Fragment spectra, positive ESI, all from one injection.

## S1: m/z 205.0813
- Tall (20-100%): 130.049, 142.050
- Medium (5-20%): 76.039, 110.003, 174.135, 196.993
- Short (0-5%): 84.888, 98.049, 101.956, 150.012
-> C7H13N2O5+; most likely C7H12N2O5 as [M+H]+. No structure assigned. Class: Carboxylic acids and derivatives. Eluted at 762 s.
Candidates for C7H12N2O5 [M+H]+, with the chance of each: 0.11 Glutamylglycine, NC(CCC(=O)NCC(=O)O)C(=O)O; 0.89 something else
Annotated peaks: 76.039 C2H6NO2+ loss of C5H7NO3; 130.049 C5H8NO3+ loss of C2H5NO2; 142.050 C6H8NO3+ loss of CH5NO2

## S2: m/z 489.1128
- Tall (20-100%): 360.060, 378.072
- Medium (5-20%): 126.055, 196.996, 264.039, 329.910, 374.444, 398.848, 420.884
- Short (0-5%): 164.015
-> Composition C14H27N4O11P2+; not identified further. Class: Pyrimidine nucleotides. Eluted at 777 s.
Annotated peaks: 126.055 C6H8NO2+

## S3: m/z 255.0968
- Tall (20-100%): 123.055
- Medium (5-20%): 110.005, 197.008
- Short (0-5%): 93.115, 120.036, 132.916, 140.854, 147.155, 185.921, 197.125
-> Tentative composition C11H15N2O5+. Eluted at 1573 s.
Annotated peaks: 123.055 C6H7N2O+ loss of C5H8O4

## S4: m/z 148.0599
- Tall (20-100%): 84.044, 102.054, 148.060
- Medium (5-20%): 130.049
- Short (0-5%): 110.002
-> C5H9NO4, seen as [M+H]+; assigned to glutamic acid, NC(CCC(=O)O)C(=O)O. Eluted at 730 s.
Candidates for C5H9NO4 [M+H]+, with the chance of each: 0.92 glutamic acid, NC(CCC(=O)O)C(=O)O; 0.08 something else
Annotated peaks: 84.044 C4H6NO+ loss of CH2O2 + H2O; 102.054 C4H8NO2+ loss of CH2O2; 130.049 C5H8NO3+ loss of H2O; 148.060 precursor

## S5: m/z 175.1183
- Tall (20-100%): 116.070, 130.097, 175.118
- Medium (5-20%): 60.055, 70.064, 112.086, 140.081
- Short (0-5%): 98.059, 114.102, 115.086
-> [M+H]+ of C6H14N4O2. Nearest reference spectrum Arginine, NC(N)=NCCCC(N)C(=O)O; the fit is partial, so an isomer is as likely. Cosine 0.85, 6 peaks. Eluted at 1521 s.
Annotated peaks: 70.064 C4H8N+ loss of C2H7N3O2; 112.086 C5H10N3+ loss of CH5NO2; 116.070 C5H10NO2+ loss of CH5N3; 130.097 C5H12N3O+ loss of CH3NO; 175.118 precursor

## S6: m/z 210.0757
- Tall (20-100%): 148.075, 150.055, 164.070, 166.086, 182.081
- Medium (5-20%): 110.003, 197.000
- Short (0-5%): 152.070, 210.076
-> C10H12NO4+; most likely C10H11NO4 as [M+H]+. No structure assigned. Eluted at 799 s.
Annotated peaks: 148.075 C9H10NO+ loss of CH2O3; 150.055 C8H8NO2+ loss of C2H4O2; 164.070 C9H10NO2+ loss of CH2O2; 166.086 C9H12NO2+ loss of CO2; 182.081 C9H12NO3+ loss of CO; 210.076 precursor

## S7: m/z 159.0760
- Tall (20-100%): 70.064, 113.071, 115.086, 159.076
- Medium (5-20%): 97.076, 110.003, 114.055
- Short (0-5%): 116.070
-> C6H11N2O3+; most likely C6H10N2O3 as [M+H]+. No structure assigned. Class: Carboxylic acids and derivatives. Eluted at 797 s.
Candidates for C6H10N2O3 [M+H]+, with the chance of each: 0.09 3-amino-2-oxopiperidine-1-carboxylic acid, NC1CCCN(C(=O)O)C1=O; 0.05 2-oxo-1,3-diazepane-4-carboxylic acid, O=C1NCCCC(C(=O)O)N1; 0.86 something else
Annotated peaks: 70.064 C4H8N+ loss of C2H3NO3; 97.076 C5H9N2+ loss of CH2O3; 113.071 C5H9N2O+ loss of CH2O2; 114.055 C5H8NO2+ loss of CH3NO; 115.086 C5H11N2O+ loss of CO2; 159.076 precursor

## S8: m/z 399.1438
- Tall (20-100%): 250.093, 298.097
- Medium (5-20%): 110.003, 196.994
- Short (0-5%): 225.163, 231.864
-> Composition C15H23N6O5S+; not identified further. Eluted at 880 s.
Annotated peaks: 250.093 C10H12N5O3+ loss of C5H11NO2S; 298.097 C11H16N5O3S+ loss of C4H7NO2

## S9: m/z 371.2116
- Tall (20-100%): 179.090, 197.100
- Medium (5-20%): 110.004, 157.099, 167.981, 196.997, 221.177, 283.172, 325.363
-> Composition C12H28N8NaO4+; not identified further. Class: Carboxylic acids and derivatives. Eluted at 1511 s.
Annotated peaks: 179.090 C6H12N4NaO+ loss of C6H16N4O3; 197.100 C6H14N4NaO2+ loss of C6H14N4O2

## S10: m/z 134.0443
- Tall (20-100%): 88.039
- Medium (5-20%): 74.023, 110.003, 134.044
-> C4H8NO4+; most likely C4H7NO4 as [M+H]+. No structure assigned. Eluted at 750 s.
Candidates for C4H7NO4 [M+H]+, with the chance of each: 0.38 Aspartic acid, NC(CC(=O)O)C(=O)O; 0.07 Iminodiacetic acid, O=C(O)CNCC(=O)O; 0.55 something else
Annotated peaks: 74.023 C2H4NO2+ loss of C2H4O2; 88.039 C3H6NO2+ loss of CH2O2; 134.044 precursor

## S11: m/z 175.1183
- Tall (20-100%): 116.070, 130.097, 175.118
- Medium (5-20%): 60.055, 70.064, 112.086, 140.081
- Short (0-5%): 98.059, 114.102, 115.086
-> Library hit: Arginine; C6H14N4O2; [M+H]+; NC(N)=NCCCC(N)C(=O)O. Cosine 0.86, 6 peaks. Eluted at 1499 s.
Annotated peaks: 70.064 C4H8N+ loss of C2H7N3O2; 112.086 C5H10N3+ loss of CH5NO2; 116.070 C5H10NO2+ from *CCCC(N)C(=O)O; 130.097 C5H12N3O+ loss of CH3NO; 175.118 precursor

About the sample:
Source: Schizosaccharomyces pombe
Acquired on: LTQ Orbitrap Classic (Thermo Scientific)
Material: cell extract
Study: MetaboLights MTBLS316 - GNPS Specific biomarkers for stochastic division patterns and starvation-induced quiescence under limited glucose levels in fission yeast
